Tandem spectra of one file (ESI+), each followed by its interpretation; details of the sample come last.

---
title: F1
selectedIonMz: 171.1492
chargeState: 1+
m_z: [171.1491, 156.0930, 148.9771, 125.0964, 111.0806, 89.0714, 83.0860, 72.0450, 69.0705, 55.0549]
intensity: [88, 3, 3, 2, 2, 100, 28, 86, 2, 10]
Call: C9H19N2O+; most likely C9H18N2O as [M+H]+. No structure assigned. RT 6.5 min.
Peaks: 55.0549 C4H7+ (C5H12N2O lost) | 72.0450 C3H6NO+ (C6H13N lost) | 83.0860 C6H11+ (C3H8N2O lost) | 89.0714 C3H9N2O+ (C6H10 lost) | 171.1491 C9H19N2O+ precursor
Ranked candidates for C9H18N2O [M+H]+: 3-Cyclohexyl-1,1-dimethylurea, CN(C)C(=O)NC1CCCCC1 28% | other 72%

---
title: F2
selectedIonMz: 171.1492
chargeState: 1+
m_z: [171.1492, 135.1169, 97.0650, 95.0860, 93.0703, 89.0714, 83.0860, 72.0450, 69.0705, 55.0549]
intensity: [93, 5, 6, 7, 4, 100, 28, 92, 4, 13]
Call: C9H19N2O+; most likely C9H18N2O as [M+H]+. No structure assigned. RT 6.5 min.
Peaks: 55.0549 C4H7+ (C5H12N2O lost) | 69.0705 C5H9+ (C4H10N2O lost) | 72.0450 C3H6NO+ (C6H13N lost) | 83.0860 C6H11+ (C3H8N2O lost) | 89.0714 C3H9N2O+ (C6H10 lost) | 95.0860 C7H11+ (C2H8N2O lost) | 97.0650 C6H9O+ (C3H10N2 lost) | 171.1492 C9H19N2O+ precursor
Ranked candidates for C9H18N2O [M+H]+: 3-Cyclohexyl-1,1-dimethylurea, CN(C)C(=O)NC1CCCCC1 49% | other 51%

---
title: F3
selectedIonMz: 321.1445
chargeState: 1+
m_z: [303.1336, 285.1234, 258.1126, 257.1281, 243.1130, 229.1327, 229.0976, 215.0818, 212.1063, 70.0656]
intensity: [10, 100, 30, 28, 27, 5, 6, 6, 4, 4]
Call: C16H21N2O5+; most likely C16H20N2O5 as [M+H]+. No structure assigned. RT 6.0 min.
Peaks: 215.0818 C12H11N2O2+ (C4H10O3 lost) | 229.0976 C13H13N2O2+ (C3H8O3 lost) | 243.1130 C14H15N2O2+ (C2H6O3 lost) | 257.1281 C15H17N2O2+ (CH2O2 + H2O lost) | 258.1126 C15H16NO3+ (CH5NO2 lost) | 285.1234 C16H17N2O3+ (2 H2O lost) | 303.1336 C16H19N2O4+ (H2O lost)

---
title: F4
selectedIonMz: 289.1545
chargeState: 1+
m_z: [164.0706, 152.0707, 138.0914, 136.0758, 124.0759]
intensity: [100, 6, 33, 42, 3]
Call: Ion formula C16H21N2O3+; adduct and structure open. RT 6.7 min.
Peaks: 136.0758 C8H10NO+ (C8H11NO2 lost) | 138.0914 C8H12NO+ (C8H9NO2 lost) | 152.0707 C8H10NO2+ (C8H11NO lost) | 164.0706 C9H10NO2+ (C7H11NO lost)

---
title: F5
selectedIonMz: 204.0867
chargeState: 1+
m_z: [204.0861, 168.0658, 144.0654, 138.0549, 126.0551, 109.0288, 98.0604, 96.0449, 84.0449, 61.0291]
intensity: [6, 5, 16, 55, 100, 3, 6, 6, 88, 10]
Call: Ion formula C8H14NO5+; adduct and structure open. Class: Organooxygen compounds. RT 6.4 min.
Peaks: 61.0291 C2H5O2+ (C6H9NO3 lost) | 84.0449 C4H6NO+ (C4H8O4 lost) | 96.0449 C5H6NO+ (C3H8O4 lost) | 98.0604 C5H8NO+ (C3H6O4 lost) | 126.0551 C6H8NO2+ (C2H6O3 lost) | 138.0549 C7H8NO2+ (CH6O3 lost) | 144.0654 C6H10NO3+ (C2H4O2 lost) | 168.0658 C8H10NO3+ (2 H2O lost) | 204.0861 C8H14NO5+ precursor

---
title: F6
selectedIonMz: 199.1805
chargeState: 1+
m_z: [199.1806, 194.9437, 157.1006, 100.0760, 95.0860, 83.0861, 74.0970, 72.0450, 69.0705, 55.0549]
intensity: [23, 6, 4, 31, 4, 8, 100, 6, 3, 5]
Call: C11H23N2O+; most likely C11H22N2O as [M+H]+. No structure assigned. Class: Organic carbonic acids and derivatives. RT 6.5 min.
Peaks: 55.0549 C4H7+ (C7H16N2O lost) | 72.0450 C3H6NO+ (C8H17N lost) | 74.0970 C4H12N+ (C7H11NO lost) | 83.0861 C6H11+ (C5H12N2O lost) | 100.0760 C5H10NO+ (C6H13N lost) | 199.1806 C11H23N2O+ precursor
Ranked candidates for C11H22N2O [M+H]+: 3-cyclohexyl-1,1-diethylurea, CCN(CC)C(=O)NC1CCCCC1 20% | other 80%

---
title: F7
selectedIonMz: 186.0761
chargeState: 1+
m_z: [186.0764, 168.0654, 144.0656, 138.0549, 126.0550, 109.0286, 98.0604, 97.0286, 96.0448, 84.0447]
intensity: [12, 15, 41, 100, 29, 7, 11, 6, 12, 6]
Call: Ion formula C8H12NO4+; adduct and structure open. Class: Organooxygen compounds. RT 6.6 min.
Peaks: 84.0447 C4H6NO+ (C4H6O3 lost) | 96.0448 C5H6NO+ (C3H6O3 lost) | 97.0286 C5H5O2+ (C3H7NO2 lost) | 98.0604 C5H8NO+ (C3H4O3 lost) | 109.0286 C6H5O2+ (C2H7NO2 lost) | 126.0550 C6H8NO2+ (C2H4O2 lost) | 138.0549 C7H8NO2+ (CH4O2 lost) | 144.0656 C6H10NO3+ (C2H2O lost) | 168.0654 C8H10NO3+ (H2O lost) | 186.0764 C8H12NO4+ precursor
Ranked candidates: N-acetylglucosamine, CC(=O)NC1C(O)OC(CO)C(O)C1O as [M+H-2H2O]+ 30% | N-Acetyl-D-Mannosamine, CC(=O)NC(C=O)C(O)C(O)C(O)CO as [M+H-2H2O]+ 13% | CC(=O)NC1C2OCC(O2)C(O)C1O as [M+H-H2O]+ 9% | 2-Acetamidoglucal, CC(=O)NC1=COC(CO)C(O)C1O as [M+H-H2O]+ 8% | CC(=O)NC1=CC(O)C(CO)OC1O as [M+H-H2O]+ 6% | other 34%

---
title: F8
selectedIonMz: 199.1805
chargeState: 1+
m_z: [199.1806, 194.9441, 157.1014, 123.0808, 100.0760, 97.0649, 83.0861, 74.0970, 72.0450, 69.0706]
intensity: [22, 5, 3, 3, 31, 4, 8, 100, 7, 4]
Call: C11H23N2O+; most likely C11H22N2O as [M+H]+. No structure assigned. Class: Organic carbonic acids and derivatives. RT 6.4 min.
Peaks: 72.0450 C3H6NO+ (C8H17N lost) | 74.0970 C4H12N+ (C7H11NO lost) | 83.0861 C6H11+ (C5H12N2O lost) | 100.0760 C5H10NO+ (C6H13N lost) | 199.1806 C11H23N2O+ precursor
Ranked candidates for C11H22N2O [M+H]+: 3-cyclohexyl-1,1-diethylurea, CCN(CC)C(=O)NC1CCCCC1 20% | other 80%

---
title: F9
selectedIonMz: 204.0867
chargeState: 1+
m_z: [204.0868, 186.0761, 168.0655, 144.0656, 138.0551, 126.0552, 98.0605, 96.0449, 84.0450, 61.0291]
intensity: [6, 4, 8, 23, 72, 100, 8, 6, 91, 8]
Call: Ion formula C8H14NO5+; adduct and structure open. Class: Organooxygen compounds. RT 6.3 min.
Peaks: 61.0291 C2H5O2+ (C6H9NO3 lost) | 84.0450 C4H6NO+ (C4H8O4 lost) | 96.0449 C5H6NO+ (C3H8O4 lost) | 98.0605 C5H8NO+ (C3H6O4 lost) | 126.0552 C6H8NO2+ (C2H6O3 lost) | 138.0551 C7H8NO2+ (CH6O3 lost) | 144.0656 C6H10NO3+ (C2H4O2 lost) | 168.0655 C8H10NO3+ (2 H2O lost) | 204.0868 C8H14NO5+ precursor

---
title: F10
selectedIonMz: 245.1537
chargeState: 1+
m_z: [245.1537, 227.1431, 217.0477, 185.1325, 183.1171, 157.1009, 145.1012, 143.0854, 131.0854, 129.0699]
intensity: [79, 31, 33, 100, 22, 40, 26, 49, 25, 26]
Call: Ion formula C16H21O2+; adduct and structure open. RT 6.6 min.
Peaks: 129.0699 C10H9+ (C6H12O2 lost) | 131.0854 C10H11+ (C6H10O2 lost) | 143.0854 C11H11+ (C5H10O2 lost) | 145.1012 C11H13+ (C5H8O2 lost) | 157.1009 C12H13+ (C4H8O2 lost) | 183.1171 C14H15+ (C2H6O2 lost) | 185.1325 C14H17+ (C2H4O2 lost) | 227.1431 C16H19O+ (H2O lost) | 245.1537 C16H21O2+ precursor

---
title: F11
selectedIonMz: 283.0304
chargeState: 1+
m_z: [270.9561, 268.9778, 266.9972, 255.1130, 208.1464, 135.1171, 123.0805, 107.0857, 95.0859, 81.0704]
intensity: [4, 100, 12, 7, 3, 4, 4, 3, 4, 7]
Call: Unassigned. RT 6.4 min.

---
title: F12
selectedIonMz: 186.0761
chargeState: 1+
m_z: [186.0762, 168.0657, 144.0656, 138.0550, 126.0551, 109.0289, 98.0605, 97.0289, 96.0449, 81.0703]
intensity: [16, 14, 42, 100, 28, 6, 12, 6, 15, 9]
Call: Ion formula C8H12NO4+; adduct and structure open. Class: Organooxygen compounds. RT 6.3 min.
Peaks: 81.0703 C6H9+ (C2H3NO4 lost) | 96.0449 C5H6NO+ (C3H6O3 lost) | 97.0289 C5H5O2+ (C3H7NO2 lost) | 98.0605 C5H8NO+ (C3H4O3 lost) | 109.0289 C6H5O2+ (C2H7NO2 lost) | 126.0551 C6H8NO2+ (C2H4O2 lost) | 138.0550 C7H8NO2+ (CH4O2 lost) | 144.0656 C6H10NO3+ (C2H2O lost) | 168.0657 C8H10NO3+ (H2O lost) | 186.0762 C8H12NO4+ precursor
Ranked candidates: N-acetylglucosamine, CC(=O)NC1C(O)OC(CO)C(O)C1O as [M+H-2H2O]+ 30% | N-Acetyl-D-Mannosamine, CC(=O)NC(C=O)C(O)C(O)C(O)CO as [M+H-2H2O]+ 13% | CC(=O)NC1C2OCC(O2)C(O)C1O as [M+H-H2O]+ 9% | 2-Acetamidoglucal, CC(=O)NC1=COC(CO)C(O)C1O as [M+H-H2O]+ 8% | CC(=O)NC1=CC(O)C(CO)OC1O as [M+H-H2O]+ 6% | other 34%

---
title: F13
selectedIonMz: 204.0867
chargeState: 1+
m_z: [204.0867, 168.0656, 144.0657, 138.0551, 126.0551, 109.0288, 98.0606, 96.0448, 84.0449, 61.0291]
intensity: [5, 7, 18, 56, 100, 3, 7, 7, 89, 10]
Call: Ion formula C8H14NO5+; adduct and structure open. Class: Organooxygen compounds. RT 6.1 min.
Peaks: 61.0291 C2H5O2+ (C6H9NO3 lost) | 84.0449 C4H6NO+ (C4H8O4 lost) | 96.0448 C5H6NO+ (C3H8O4 lost) | 98.0606 C5H8NO+ (C3H6O4 lost) | 126.0551 C6H8NO2+ (C2H6O3 lost) | 138.0551 C7H8NO2+ (CH6O3 lost) | 144.0657 C6H10NO3+ (C2H4O2 lost) | 168.0656 C8H10NO3+ (2 H2O lost) | 204.0867 C8H14NO5+ precursor

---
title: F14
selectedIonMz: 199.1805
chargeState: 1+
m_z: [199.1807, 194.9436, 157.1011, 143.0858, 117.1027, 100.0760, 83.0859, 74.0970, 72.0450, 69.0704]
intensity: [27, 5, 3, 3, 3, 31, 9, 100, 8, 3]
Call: C11H23N2O+; most likely C11H22N2O as [M+H]+. No structure assigned. Class: Organic carbonic acids and derivatives. RT 6.6 min.
Peaks: 72.0450 C3H6NO+ (C8H17N lost) | 74.0970 C4H12N+ (C7H11NO lost) | 83.0859 C6H11+ (C5H12N2O lost) | 100.0760 C5H10NO+ (C6H13N lost) | 199.1807 C11H23N2O+ precursor
Ranked candidates for C11H22N2O [M+H]+: 3-cyclohexyl-1,1-diethylurea, CCN(CC)C(=O)NC1CCCCC1 20% | other 80%

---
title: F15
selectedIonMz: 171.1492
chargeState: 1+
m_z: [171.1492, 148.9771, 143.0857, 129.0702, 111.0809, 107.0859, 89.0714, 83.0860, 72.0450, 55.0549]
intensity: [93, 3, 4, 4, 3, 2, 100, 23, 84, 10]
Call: C9H19N2O+; most likely C9H18N2O as [M+H]+. No structure assigned. RT 6.7 min.
Peaks: 55.0549 C4H7+ (C5H12N2O lost) | 72.0450 C3H6NO+ (C6H13N lost) | 83.0860 C6H11+ (C3H8N2O lost) | 89.0714 C3H9N2O+ (C6H10 lost) | 171.1492 C9H19N2O+ precursor
Ranked candidates for C9H18N2O [M+H]+: 3-Cyclohexyl-1,1-dimethylurea, CN(C)C(=O)NC1CCCCC1 49% | other 51%

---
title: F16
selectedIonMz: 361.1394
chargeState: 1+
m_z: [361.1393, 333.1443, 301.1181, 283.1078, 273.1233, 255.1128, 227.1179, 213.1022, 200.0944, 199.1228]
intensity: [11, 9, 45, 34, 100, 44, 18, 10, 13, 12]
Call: C18H21N2O6+; most likely C18H20N2O6 as [M+H]+. No structure assigned. RT 6.4 min.
Peaks: 199.1228 C13H15N2+ (C5H6O6 lost) | 200.0944 C12H12N2O+• | 213.1022 C13H13N2O+ (C5H8O5 lost) | 227.1179 C14H15N2O+ (C4H6O5 lost) | 255.1128 C15H15N2O2+ (C3H6O4 lost) | 273.1233 C15H17N2O3+ (C3H4O3 lost) | 283.1078 C16H15N2O3+ (C2H6O3 lost) | 301.1181 C16H17N2O4+ (C2H4O2 lost) | 333.1443 C17H21N2O5+ (CO lost) | 361.1393 C18H21N2O6+ precursor
Ranked candidates for C18H20N2O6 [M+H]+: CC1=C(CCC(=O)O)C(=Cc2[nH]c(C=O)c(C)c2CCC(=O)O)NC1=O (in silico) 9% | Cc1c(-c2[nH]c(C=O)c(CCC(=O)O)c2C)[nH]c(C=O)c1CCC(=O)O (in silico) 3% | Cc1c(C=O)[nH]c(-c2[nH]c(C=O)c(C)c2CCC(=O)O)c1CCC(=O)O (in silico) 3% | other 85%

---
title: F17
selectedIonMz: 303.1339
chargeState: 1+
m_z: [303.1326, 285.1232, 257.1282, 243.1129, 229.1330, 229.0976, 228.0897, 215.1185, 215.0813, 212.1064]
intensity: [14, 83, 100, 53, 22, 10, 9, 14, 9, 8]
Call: C16H19N2O4+; most likely C16H18N2O4 as [M+H]+. No structure assigned. RT 6.1 min.
Peaks: 215.0813 C12H11N2O2+ (C4H8O2 lost) | 215.1185 C13H15N2O+ (C3H4O3 lost) | 229.0976 C13H13N2O2+ (C3H6O2 lost) | 243.1129 C14H15N2O2+ (C2H4O2 lost) | 257.1282 C15H17N2O2+ (CH2O2 lost) | 285.1232 C16H17N2O3+ (H2O lost) | 303.1326 C16H19N2O4+ precursor
Ranked candidates for C16H18N2O4 [M+H]+: C=CC1=C(C)C(=CC2=C(C)C(CCC(=O)O)C(=O)N2)NC1=O 26% | C=CC1=C(C)C(=O)NC1=CC1=C(C)C(CCC(=O)O)C(=O)N1 26% | other 48%

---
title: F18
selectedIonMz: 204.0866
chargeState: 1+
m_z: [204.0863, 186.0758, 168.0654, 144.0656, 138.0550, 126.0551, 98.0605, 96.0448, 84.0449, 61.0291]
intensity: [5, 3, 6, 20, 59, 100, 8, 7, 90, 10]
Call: Ion formula C8H14NO5+; adduct and structure open. Class: Organooxygen compounds. RT 6.8 min.
Peaks: 61.0291 C2H5O2+ (C6H9NO3 lost) | 84.0449 C4H6NO+ (C4H8O4 lost) | 96.0448 C5H6NO+ (C3H8O4 lost) | 98.0605 C5H8NO+ (C3H6O4 lost) | 126.0551 C6H8NO2+ (C2H6O3 lost) | 138.0550 C7H8NO2+ (CH6O3 lost) | 144.0656 C6H10NO3+ (C2H4O2 lost) | 168.0654 C8H10NO3+ (2 H2O lost) | 204.0863 C8H14NO5+ precursor

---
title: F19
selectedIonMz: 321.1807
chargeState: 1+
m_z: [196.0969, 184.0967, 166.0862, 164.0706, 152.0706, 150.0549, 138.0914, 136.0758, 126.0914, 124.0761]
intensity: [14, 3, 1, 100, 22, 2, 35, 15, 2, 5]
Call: Ion C17H25N2O4+; neutral C17H24N2O4, RDBE 7; structure open. RT 6.5 min.
Peaks: 124.0761 C7H10NO+ (C10H15NO3 lost) | 136.0758 C8H10NO+ (C9H15NO3 lost) | 138.0914 C8H12NO+ (C9H13NO3 lost) | 152.0706 C8H10NO2+ (C9H15NO2 lost) | 164.0706 C9H10NO2+ (C8H15NO2 lost) | 196.0969 C10H14NO3+ (C7H11NO lost)

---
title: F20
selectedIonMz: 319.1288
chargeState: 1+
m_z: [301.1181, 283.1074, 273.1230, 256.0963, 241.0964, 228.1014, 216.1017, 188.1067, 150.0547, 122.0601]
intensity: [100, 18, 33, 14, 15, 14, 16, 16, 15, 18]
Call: C16H19N2O5+; most likely C16H18N2O5 as [M+H]+. No structure assigned. RT 6.1 min.
Peaks: 122.0601 C7H8NO+ (C9H11NO4 lost) | 150.0547 C8H8NO2+ (C8H11NO3 lost) | 188.1067 C12H14NO+ (C4H5NO4 lost) | 216.1017 C13H14NO2+ (C3H5NO3 lost) | 273.1230 C15H17N2O3+ (CH2O2 lost) | 283.1074 C16H15N2O3+ (2 H2O lost) | 301.1181 C16H17N2O4+ (H2O lost)

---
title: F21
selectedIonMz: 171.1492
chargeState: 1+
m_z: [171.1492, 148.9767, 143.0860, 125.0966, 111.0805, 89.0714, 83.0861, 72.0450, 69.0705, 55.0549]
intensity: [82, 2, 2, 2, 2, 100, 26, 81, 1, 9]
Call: C9H19N2O+; most likely C9H18N2O as [M+H]+. No structure assigned. RT 6.4 min.
Peaks: 55.0549 C4H7+ (C5H12N2O lost) | 72.0450 C3H6NO+ (C6H13N lost) | 83.0861 C6H11+ (C3H8N2O lost) | 89.0714 C3H9N2O+ (C6H10 lost) | 171.1492 C9H19N2O+ precursor
Ranked candidates for C9H18N2O [M+H]+: 3-Cyclohexyl-1,1-dimethylurea, CN(C)C(=O)NC1CCCCC1 28% | other 72%

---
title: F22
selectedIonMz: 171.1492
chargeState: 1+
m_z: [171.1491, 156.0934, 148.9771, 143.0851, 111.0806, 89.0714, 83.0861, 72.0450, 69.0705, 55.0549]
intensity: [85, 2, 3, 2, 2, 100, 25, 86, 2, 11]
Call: C9H19N2O+; most likely C9H18N2O as [M+H]+. No structure assigned. RT 6.6 min.
Peaks: 55.0549 C4H7+ (C5H12N2O lost) | 72.0450 C3H6NO+ (C6H13N lost) | 83.0861 C6H11+ (C3H8N2O lost) | 89.0714 C3H9N2O+ (C6H10 lost) | 171.1491 C9H19N2O+ precursor
Ranked candidates for C9H18N2O [M+H]+: 3-Cyclohexyl-1,1-dimethylurea, CN(C)C(=O)NC1CCCCC1 28% | other 72%

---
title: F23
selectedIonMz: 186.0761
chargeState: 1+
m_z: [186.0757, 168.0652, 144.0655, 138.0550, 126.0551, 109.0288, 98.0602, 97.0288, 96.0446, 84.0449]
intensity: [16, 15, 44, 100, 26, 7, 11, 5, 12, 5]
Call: Ion formula C8H12NO4+; adduct and structure open. Class: Organooxygen compounds. RT 6.6 min.
Peaks: 84.0449 C4H6NO+ (C4H6O3 lost) | 96.0446 C5H6NO+ (C3H6O3 lost) | 97.0288 C5H5O2+ (C3H7NO2 lost) | 98.0602 C5H8NO+ (C3H4O3 lost) | 109.0288 C6H5O2+ (C2H7NO2 lost) | 126.0551 C6H8NO2+ (C2H4O2 lost) | 138.0550 C7H8NO2+ (CH4O2 lost) | 144.0655 C6H10NO3+ (C2H2O lost) | 168.0652 C8H10NO3+ (H2O lost) | 186.0757 C8H12NO4+ precursor
Ranked candidates: N-acetylglucosamine, CC(=O)NC1C(O)OC(CO)C(O)C1O as [M+H-2H2O]+ 30% | N-Acetyl-D-Mannosamine, CC(=O)NC(C=O)C(O)C(O)C(O)CO as [M+H-2H2O]+ 13% | CC(=O)NC1C2OCC(O2)C(O)C1O as [M+H-H2O]+ 9% | 2-Acetamidoglucal, CC(=O)NC1=COC(CO)C(O)C1O as [M+H-H2O]+ 8% | CC(=O)NC1=CC(O)C(CO)OC1O as [M+H-H2O]+ 6% | other 34%

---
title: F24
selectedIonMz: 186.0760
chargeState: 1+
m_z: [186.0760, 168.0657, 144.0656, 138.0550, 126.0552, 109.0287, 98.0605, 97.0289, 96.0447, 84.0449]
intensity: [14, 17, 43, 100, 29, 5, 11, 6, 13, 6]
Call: Ion formula C8H12NO4+; adduct and structure open. Class: Organooxygen compounds. RT 6.8 min.
Peaks: 84.0449 C4H6NO+ (C4H6O3 lost) | 96.0447 C5H6NO+ (C3H6O3 lost) | 97.0289 C5H5O2+ (C3H7NO2 lost) | 98.0605 C5H8NO+ (C3H4O3 lost) | 109.0287 C6H5O2+ (C2H7NO2 lost) | 126.0552 C6H8NO2+ (C2H4O2 lost) | 138.0550 C7H8NO2+ (CH4O2 lost) | 144.0656 C6H10NO3+ (C2H2O lost) | 168.0657 C8H10NO3+ (H2O lost) | 186.0760 C8H12NO4+ precursor
Ranked candidates: N-acetylglucosamine, CC(=O)NC1C(O)OC(CO)C(O)C1O as [M+H-2H2O]+ 30% | N-Acetyl-D-Mannosamine, CC(=O)NC(C=O)C(O)C(O)C(O)CO as [M+H-2H2O]+ 13% | CC(=O)NC1C2OCC(O2)C(O)C1O as [M+H-H2O]+ 9% | 2-Acetamidoglucal, CC(=O)NC1=COC(CO)C(O)C1O as [M+H-H2O]+ 8% | CC(=O)NC1=CC(O)C(CO)OC1O as [M+H-H2O]+ 6% | other 34%

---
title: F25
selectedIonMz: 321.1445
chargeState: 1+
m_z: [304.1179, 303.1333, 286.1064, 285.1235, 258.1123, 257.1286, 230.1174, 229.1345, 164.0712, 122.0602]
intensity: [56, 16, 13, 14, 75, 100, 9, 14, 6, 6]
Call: Ion formula C16H21N2O5+; adduct and structure open. RT 6.3 min.
Peaks: 122.0602 C7H8NO+ (C9H13NO4 lost) | 164.0712 C9H10NO2+ (C7H11NO3 lost) | 229.1345 C14H17N2O+ (C2H4O4 lost) | 230.1174 C14H16NO2+ (C2H5NO3 lost) | 257.1286 C15H17N2O2+ (CH2O2 + H2O lost) | 258.1123 C15H16NO3+ (CH5NO2 lost) | 285.1235 C16H17N2O3+ (2 H2O lost) | 304.1179 C16H18NO5+ (NH3 lost)

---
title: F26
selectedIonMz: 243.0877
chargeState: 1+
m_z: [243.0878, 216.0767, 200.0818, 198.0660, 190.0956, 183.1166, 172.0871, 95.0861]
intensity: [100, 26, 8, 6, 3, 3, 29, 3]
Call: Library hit: lumichrome; C12H10N4O2; [M+H]+; n1c(O)nc(O)c2nc3cc(C)c(C)cc3nc12. Class: Organoheterocyclic compounds / Pteridines and derivatives. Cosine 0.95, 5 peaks. RT 6.2 min.
Peaks: 172.0871 C10H10N3+ (C2HNO2 lost) | 198.0660 C11H8N3O+ (CH3NO lost) | 200.0818 C11H10N3O+ (HNCO lost) | 216.0767 C11H10N3O2+ (HCN lost) | 243.0878 C12H11N4O2+ precursor

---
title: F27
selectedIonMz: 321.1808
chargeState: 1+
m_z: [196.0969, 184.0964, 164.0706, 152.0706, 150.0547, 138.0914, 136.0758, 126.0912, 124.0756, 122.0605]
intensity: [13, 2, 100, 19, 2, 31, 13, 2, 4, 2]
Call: C17H25N2O4+ fits the precursor and fragments; [M+H]+ of C17H24N2O4. Structure not assigned. RT 6.6 min.
Peaks: 124.0756 C7H10NO+ (C10H15NO3 lost) | 136.0758 C8H10NO+ (C9H15NO3 lost) | 138.0914 C8H12NO+ (C9H13NO3 lost) | 152.0706 C8H10NO2+ (C9H15NO2 lost) | 164.0706 C9H10NO2+ (C8H15NO2 lost) | 196.0969 C10H14NO3+ (C7H11NO lost)

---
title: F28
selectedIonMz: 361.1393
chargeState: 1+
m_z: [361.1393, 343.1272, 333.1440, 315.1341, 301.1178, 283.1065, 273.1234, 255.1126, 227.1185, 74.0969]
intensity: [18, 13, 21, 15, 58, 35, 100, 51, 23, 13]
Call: C18H21N2O6+; most likely C18H20N2O6 as [M+H]+. No structure assigned. RT 6.6 min.
Peaks: 74.0969 C4H12N+ | 227.1185 C14H15N2O+ (C4H6O5 lost) | 255.1126 C15H15N2O2+ (C3H6O4 lost) | 273.1234 C15H17N2O3+ (C3H4O3 lost) | 283.1065 C13H17NO6+• | 315.1341 C17H19N2O4+ (CH2O2 lost) | 361.1393 C18H21N2O6+ precursor
Ranked candidates for C18H20N2O6 [M+H]+: CC1=C(CCC(=O)O)C(=Cc2[nH]c(C=O)c(C)c2CCC(=O)O)NC1=O (in silico) 9% | Cc1c(-c2[nH]c(C=O)c(CCC(=O)O)c2C)[nH]c(C=O)c1CCC(=O)O (in silico) 3% | Cc1c(C=O)[nH]c(-c2[nH]c(C=O)c(C)c2CCC(=O)O)c1CCC(=O)O (in silico) 3% | other 85%

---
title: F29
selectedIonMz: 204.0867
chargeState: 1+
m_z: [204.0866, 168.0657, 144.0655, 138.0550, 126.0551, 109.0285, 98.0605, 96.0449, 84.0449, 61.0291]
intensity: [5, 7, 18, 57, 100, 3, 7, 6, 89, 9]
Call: [M+H-H2O]+ of N-acetylglucosamine (C8H15NO6); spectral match. CC(O)=NC1C(O)OC(CO)C(O)C1O. Belongs to Organic oxygen compounds > Organooxygen compounds. RT 6.5 min.
Peaks: 61.0291 C2H5O2+ (C6H9NO3 lost) | 84.0449 C4H6NO+ (C4H8O4 lost) | 96.0449 C5H6NO+ (C3H8O4 lost) | 98.0605 C5H8NO+ (C3H6O4 lost) | 109.0285 C6H5O2+ (C2H9NO3 lost) | 126.0551 C6H8NO2+ (C2H6O3 lost) | 138.0550 C7H8NO2+ (CH6O3 lost) | 144.0655 C6H10NO3+ (C2H4O2 lost) | 168.0657 C8H10NO3+ (2 H2O lost) | 204.0866 C8H14NO5+ precursor

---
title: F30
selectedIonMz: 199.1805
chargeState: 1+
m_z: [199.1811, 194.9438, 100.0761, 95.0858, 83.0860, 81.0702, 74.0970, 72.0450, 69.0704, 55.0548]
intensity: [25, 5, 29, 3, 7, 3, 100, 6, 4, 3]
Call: C11H23N2O+; most likely C11H22N2O as [M+H]+. No structure assigned. Class: Organic carbonic acids and derivatives. RT 6.2 min.
Peaks: 69.0704 C5H9+ (C6H14N2O lost) | 72.0450 C3H6NO+ (C8H17N lost) | 74.0970 C4H12N+ (C7H11NO lost) | 83.0860 C6H11+ (C5H12N2O lost) | 100.0761 C5H10NO+ (C6H13N lost) | 199.1811 C11H23N2O+ precursor
Ranked candidates for C11H22N2O [M+H]+: 3-cyclohexyl-1,1-diethylurea, CCN(CC)C(=O)NC1CCCCC1 20% | other 80%

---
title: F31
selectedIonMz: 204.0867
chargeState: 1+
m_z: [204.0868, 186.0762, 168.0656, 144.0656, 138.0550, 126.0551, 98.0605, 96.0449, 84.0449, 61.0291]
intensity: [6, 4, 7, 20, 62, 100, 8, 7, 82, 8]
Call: Ion formula C8H14NO5+; adduct and structure open. Class: Organooxygen compounds. RT 6.2 min.
Peaks: 61.0291 C2H5O2+ (C6H9NO3 lost) | 84.0449 C4H6NO+ (C4H8O4 lost) | 96.0449 C5H6NO+ (C3H8O4 lost) | 98.0605 C5H8NO+ (C3H6O4 lost) | 126.0551 C6H8NO2+ (C2H6O3 lost) | 138.0550 C7H8NO2+ (CH6O3 lost) | 144.0656 C6H10NO3+ (C2H4O2 lost) | 168.0656 C8H10NO3+ (2 H2O lost) | 204.0868 C8H14NO5+ precursor

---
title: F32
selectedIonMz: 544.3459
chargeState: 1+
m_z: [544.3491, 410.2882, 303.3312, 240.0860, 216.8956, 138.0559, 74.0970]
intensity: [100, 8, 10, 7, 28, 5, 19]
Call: No annotation. RT 6.4 min.

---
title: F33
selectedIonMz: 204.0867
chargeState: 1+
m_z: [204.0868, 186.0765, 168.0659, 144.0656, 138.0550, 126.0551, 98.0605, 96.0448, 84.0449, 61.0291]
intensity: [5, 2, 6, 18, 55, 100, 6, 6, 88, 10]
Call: N-acetylglucosamine, C8H15NO6, [M+H-H2O]+, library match (level 2). SMILES C1(CO)OC(O)C(N=C(C)O)C(O)C1O A positional isomer or stereoisomer could give the same spectrum. Belongs to Organic oxygen compounds > Organooxygen compounds. RT 6.6 min.
Peaks: 61.0291 C2H5O2+ (C6H9NO3 lost) | 84.0449 C4H6NO+ (C4H8O4 lost) | 96.0448 C5H6NO+ (C3H8O4 lost) | 98.0605 C5H8NO+ (C3H6O4 lost) | 126.0551 C6H8NO2+ (C2H6O3 lost) | 138.0550 C7H8NO2+ (CH6O3 lost) | 144.0656 C6H10NO3+ (C2H4O2 lost) | 168.0659 C8H10NO3+ (2 H2O lost) | 186.0765 C8H12NO4+ (H2O lost) | 204.0868 C8H14NO5+ precursor

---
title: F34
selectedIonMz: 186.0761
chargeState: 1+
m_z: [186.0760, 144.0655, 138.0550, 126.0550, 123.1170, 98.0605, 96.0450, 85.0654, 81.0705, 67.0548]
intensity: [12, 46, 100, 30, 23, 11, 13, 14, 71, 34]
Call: Ion formula C8H12NO4+; adduct and structure open. Possibly formed in the source. RT 6.0 min.
Peaks: 67.0548 C5H7+ (C3H5NO4 lost) | 81.0705 C6H9+ (C2H3NO4 lost) | 85.0654 C5H9O+ (C3H3NO3 lost) | 96.0450 C5H6NO+ (C3H6O3 lost) | 98.0605 C5H8NO+ (C3H4O3 lost) | 126.0550 C6H8NO2+ (C2H4O2 lost) | 138.0550 C7H8NO2+ (CH4O2 lost) | 144.0655 C6H10NO3+ (C2H2O lost) | 186.0760 C8H12NO4+ precursor

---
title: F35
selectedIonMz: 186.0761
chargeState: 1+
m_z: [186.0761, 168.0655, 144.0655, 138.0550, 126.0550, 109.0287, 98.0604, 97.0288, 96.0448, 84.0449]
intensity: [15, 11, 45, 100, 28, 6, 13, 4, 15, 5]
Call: Ion formula C8H12NO4+; adduct and structure open. Class: Organooxygen compounds. RT 6.5 min.
Peaks: 84.0449 C4H6NO+ (C4H6O3 lost) | 96.0448 C5H6NO+ (C3H6O3 lost) | 97.0288 C5H5O2+ (C3H7NO2 lost) | 98.0604 C5H8NO+ (C3H4O3 lost) | 109.0287 C6H5O2+ (C2H7NO2 lost) | 126.0550 C6H8NO2+ (C2H4O2 lost) | 138.0550 C7H8NO2+ (CH4O2 lost) | 144.0655 C6H10NO3+ (C2H2O lost) | 168.0655 C8H10NO3+ (H2O lost) | 186.0761 C8H12NO4+ precursor
Ranked candidates: N-acetylglucosamine, CC(=O)NC1C(O)OC(CO)C(O)C1O as [M+H-2H2O]+ 30% | N-Acetyl-D-Mannosamine, CC(=O)NC(C=O)C(O)C(O)C(O)CO as [M+H-2H2O]+ 13% | CC(=O)NC1C2OCC(O2)C(O)C1O as [M+H-H2O]+ 9% | 2-Acetamidoglucal, CC(=O)NC1=COC(CO)C(O)C1O as [M+H-H2O]+ 8% | CC(=O)NC1=CC(O)C(CO)OC1O as [M+H-H2O]+ 6% | other 34%

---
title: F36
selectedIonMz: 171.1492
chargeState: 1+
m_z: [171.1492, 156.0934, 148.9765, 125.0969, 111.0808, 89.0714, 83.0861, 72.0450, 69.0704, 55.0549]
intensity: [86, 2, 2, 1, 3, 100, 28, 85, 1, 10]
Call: C9H19N2O+; most likely C9H18N2O as [M+H]+. No structure assigned. RT 6.3 min.
Peaks: 55.0549 C4H7+ (C5H12N2O lost) | 72.0450 C3H6NO+ (C6H13N lost) | 83.0861 C6H11+ (C3H8N2O lost) | 89.0714 C3H9N2O+ (C6H10 lost) | 171.1492 C9H19N2O+ precursor
Ranked candidates for C9H18N2O [M+H]+: 3-Cyclohexyl-1,1-dimethylurea, CN(C)C(=O)NC1CCCCC1 28% | other 72%

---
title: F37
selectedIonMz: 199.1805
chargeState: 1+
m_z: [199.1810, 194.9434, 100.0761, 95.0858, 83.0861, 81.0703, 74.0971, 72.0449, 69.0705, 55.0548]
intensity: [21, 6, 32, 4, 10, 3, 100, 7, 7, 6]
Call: C11H23N2O+; most likely C11H22N2O as [M+H]+. No structure assigned. Class: Organic carbonic acids and derivatives. RT 6.1 min.
Peaks: 55.0548 C4H7+ (C7H16N2O lost) | 69.0705 C5H9+ (C6H14N2O lost) | 72.0449 C3H6NO+ (C8H17N lost) | 74.0971 C4H12N+ (C7H11NO lost) | 83.0861 C6H11+ (C5H12N2O lost) | 100.0761 C5H10NO+ (C6H13N lost) | 199.1810 C11H23N2O+ precursor
Ranked candidates for C11H22N2O [M+H]+: 3-cyclohexyl-1,1-diethylurea, CCN(CC)C(=O)NC1CCCCC1 20% | other 80%

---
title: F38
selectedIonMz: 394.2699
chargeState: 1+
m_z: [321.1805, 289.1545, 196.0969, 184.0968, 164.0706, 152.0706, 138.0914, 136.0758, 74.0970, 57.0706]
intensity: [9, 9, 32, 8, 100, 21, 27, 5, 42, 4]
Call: Best formula C21H35N3O4 as [M+H]+; not identified further. RT 6.8 min.
Peaks: 57.0706 C4H9+ | 74.0970 C4H12N+ | 136.0758 C8H10NO+ | 138.0914 C8H12NO+ | 152.0706 C8H10NO2+ | 164.0706 C9H10NO2+ | 184.0968 C9H14NO3+ | 196.0969 C10H14NO3+ (C11H22N2O lost)

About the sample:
Organism or sample type: Tolypothrix tenuis SAG 94.79
Acquired on: Q Exactive HF
Material: culture supernatant
Extract: solid phase extraction
Setting: shaking flask culture
Project: Non-targeted metabolomics with extracts of 20 cyanobacterial strains - contribution to microbeMASST
